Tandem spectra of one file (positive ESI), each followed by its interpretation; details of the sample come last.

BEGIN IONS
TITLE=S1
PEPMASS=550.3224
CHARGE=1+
73.0290 13 C3H5O2+
85.0292 8 C4H5O2+
95.0860 7 C7H11+
97.0286 16 C5H5O2+
115.0392 16 C5H7O3+
119.0854 7 C9H11+
133.0502 6 C5H9O4+
145.0494 11 C6H9O4+
147.1170 13 C11H15+
163.0595 9 C6H11O5+
203.1789 100 C15H23+
221.1896 23 C15H25O+
259.0808 7 C11H15O7+
473.6972 7
END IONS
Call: Ion C26H48NO11+, likely [M+NH4]+ of C26H44O11; structure open. Eluted at 295 s.

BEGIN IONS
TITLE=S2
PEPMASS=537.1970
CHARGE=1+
73.0290 40 C3H5O2+
85.0288 26 C4H5O2+
97.0287 20 C5H5O2+
115.0390 23 C5H7O3+
133.0493 19 C5H9O4+
243.1011 100 C15H15O3+
253.0853 11 C16H13O3+
255.1011 60 C16H15O3+
267.1013 37 C17H15O3+
279.1008 14 C18H15O3+
285.1105 21
309.1121 19 C19H17O4+
321.1101 15
339.1231 15 C20H19O5+
END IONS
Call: Ion C26H33O12+, likely [M+H]+ of C26H32O12; structure open. Eluted at 295 s.

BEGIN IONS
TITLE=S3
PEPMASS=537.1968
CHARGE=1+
73.0290 35 C3H5O2+
85.0288 23 C4H5O2+
97.0287 17 C5H5O2+
115.0390 18 C5H7O3+
133.0494 18 C5H9O4+
243.1011 100 C15H15O3+
253.0854 18 C16H13O3+
255.1010 95 C16H15O3+
267.1010 50 C17H15O3+
279.1011 18 C18H15O3+
285.1117 20 C17H17O4+
309.1115 18 C19H17O4+
321.1116 20
339.1222 18 C20H19O5+
END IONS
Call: Ion C26H33O12+, likely [M+H]+ of C26H32O12; structure open. Eluted at 296 s.

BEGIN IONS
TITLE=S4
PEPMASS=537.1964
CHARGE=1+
73.0290 19 C3H5O2+
85.0288 17 C4H5O2+
97.0287 10 C5H5O2+
115.0391 12 C5H7O3+
133.0494 15 C5H9O4+
243.1011 66 C15H15O3+
253.0852 17 C16H13O3+
255.1010 100 C16H15O3+
267.1011 42 C17H15O3+
279.1012 15 C18H15O3+
285.1116 17 C17H17O4+
309.1115 13 C19H17O4+
321.1115 17
339.1224 13 C20H19O5+
END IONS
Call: Ion C26H33O12+, likely [M+H]+ of C26H32O12; structure open. Eluted at 297 s.

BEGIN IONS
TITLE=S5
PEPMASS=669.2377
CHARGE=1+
85.0288 17 C4H5O2+
97.0290 10 C5H5O2+
115.0396 13 C5H7O3+
133.0491 18 C5H9O4+
243.1003 16
253.0864 12 C16H13O3+
255.1012 100 C16H15O3+
267.1013 37 C17H15O3+
279.1000 19
285.1122 14 C17H17O4+
309.1127 11 C19H17O4+
321.1107 22
339.1221 19 C20H19O5+
375.1431 14 C20H23O7+
END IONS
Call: Ion C31H41O16+, likely [M+H]+ of C31H40O16; structure open. Eluted at 298 s.

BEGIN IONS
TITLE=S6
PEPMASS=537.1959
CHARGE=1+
73.0290 17 C3H5O2+
85.0289 17 C4H5O2+
97.0287 10 C5H5O2+
115.0390 13 C5H7O3+
133.0494 14 C5H9O4+
243.1010 67 C15H15O3+
253.0856 17 C16H13O3+
255.1011 100 C16H15O3+
267.1011 44 C17H15O3+
279.1010 18 C18H15O3+
285.1117 19 C17H17O4+
309.1117 15 C19H17O4+
321.1115 15
339.1224 15 C20H19O5+
END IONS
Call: Ion C26H33O12+, likely [M+H]+ of C26H32O12; structure open. Eluted at 298 s.

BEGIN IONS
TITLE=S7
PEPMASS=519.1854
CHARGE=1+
73.0290 14 C3H5O2+
107.0491 22 C7H7O+
253.0855 20 C16H13O3+
255.1011 44 C16H15O3+
267.1011 100 C17H15O3+
279.1010 73 C18H15O3+
291.1015 29 C19H15O3+
309.1114 43 C19H17O4+
321.1111 44 C20H17O4+
333.1115 28
339.1229 22 C20H19O5+
351.1218 29 C21H19O5+
369.1332 22 C21H21O6+
387.1447 15 C21H23O7+
END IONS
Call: Composition C26H31O11+; not identified further. Eluted at 299 s.

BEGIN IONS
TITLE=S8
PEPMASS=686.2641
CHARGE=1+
57.0605 3
61.0518 3
73.0288 4
85.0288 9 C4H5O2+
97.0286 5 C5H5O2+
112.0561 4
115.0388 10 C5H7O3+
133.0495 10 C5H9O4+
243.1014 100 C15H15O3+
255.1020 12 C16H15O3+
267.1006 12 C17H15O3+
339.1219 5 C20H19O5+
401.1610 5
560.3765 5
END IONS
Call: Ion C31H44NO16+, likely [M+NH4]+ of C31H40O16; structure open. Eluted at 299 s.

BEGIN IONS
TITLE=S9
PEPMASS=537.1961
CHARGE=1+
69.0341 11 C4H5O+
73.0290 27 C3H5O2+
85.0288 16 C4H5O2+
97.0287 25 C5H5O2+
115.0390 32 C5H7O3+
133.0494 14 C5H9O4+
243.1012 100 C15H15O3+
255.1011 71 C16H15O3+
267.1010 49 C17H15O3+
279.1009 14 C18H15O3+
285.1115 38 C17H17O4+
309.1118 18 C19H17O4+
321.1117 13
339.1223 10 C20H19O5+
END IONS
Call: Ion C26H33O12+, likely [M+H]+ of C26H32O12; structure open. Class: Stilbenes. Eluted at 301 s.

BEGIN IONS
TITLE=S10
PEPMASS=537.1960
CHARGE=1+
69.0340 15 C4H5O+
85.0288 18 C4H5O2+
87.0445 17 C4H7O2+
97.0288 20 C5H5O2+
115.0391 38 C5H7O3+
133.0497 22 C5H9O4+
243.1012 100 C15H15O3+
255.1010 97 C16H15O3+
267.1010 73 C17H15O3+
279.1011 17 C18H15O3+
285.1116 59 C17H17O4+
309.1109 18
321.1126 19
339.1221 22 C20H19O5+
END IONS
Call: Composition C26H33O12+; not identified further. Eluted at 302 s.

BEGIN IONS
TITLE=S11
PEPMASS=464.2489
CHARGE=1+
57.0343 10 C3H5O+
73.0290 33 C3H5O2+
79.0548 18 C6H7+
85.0288 30 C4H5O2+
93.0703 100 C7H9+
97.0287 31 C5H5O2+
107.0856 22 C8H11+
115.0390 33 C5H7O3+
127.0392 12 C6H7O3+
133.0497 11 C5H9O4+
135.1167 64 C10H15+
145.0494 27 C6H9O4+
163.0600 10 C6H11O5+
337.0784 11
END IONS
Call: CC1(C)C2CC=C(COC3OC(COC4OCC(O)(CO)C4O)C(O)C(O)C3O)C1C2 or a close isomer (C21H34O10, [M+NH4]+). Eluted at 302 s.
Structure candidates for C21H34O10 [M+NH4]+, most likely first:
- CC1(C)C2CC=C(COC3OC(COC4OC(CO)C(O)C4O)C(O)C(O)C3O)C1C2: 0.09
- CC1(C)C2CC=C(COC3OC(COC4OCC(O)(CO)C4O)C(O)C(O)C3O)C1C2: 0.09
- CC1(C)C2C=C(COC3OC(COC4OCC(O)(CO)C4O)C(O)C(O)C3O)CC1C2: 0.08
- CC1(C)C2CC=C(COC3OC(COC4OCC(O)C(O)C4O)C(O)C(O)C3O)C1C2: 0.05
- other: 0.69

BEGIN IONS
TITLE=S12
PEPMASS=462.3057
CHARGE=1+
107.0856 9 C8H11+
109.1015 11 C8H13+
125.0959 24 C8H13O+
133.1011 67 C10H13+
143.1065 72 C8H15O2+
145.1012 12 C11H13+
147.1163 13 C11H15+
149.1322 14 C11H17+
159.1167 14 C12H15+
167.1428 62 C11H19O+
169.1218 9 C10H17O2+
201.1640 13 C15H21+
219.1742 100 C15H23O+
237.1842 29 C15H25O2+
END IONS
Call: Ion C23H44NO8+, likely [M+NH4]+ of C23H40O8; structure open. Eluted at 303 s.

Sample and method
Sample origin: Operculicarya decaryi
MS platform: Orbitrap Fusion
Study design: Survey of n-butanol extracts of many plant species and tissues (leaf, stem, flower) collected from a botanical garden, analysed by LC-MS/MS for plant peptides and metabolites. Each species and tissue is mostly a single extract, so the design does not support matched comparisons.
Material: stem
Setting: botanical garden, adult live plants
Dataset: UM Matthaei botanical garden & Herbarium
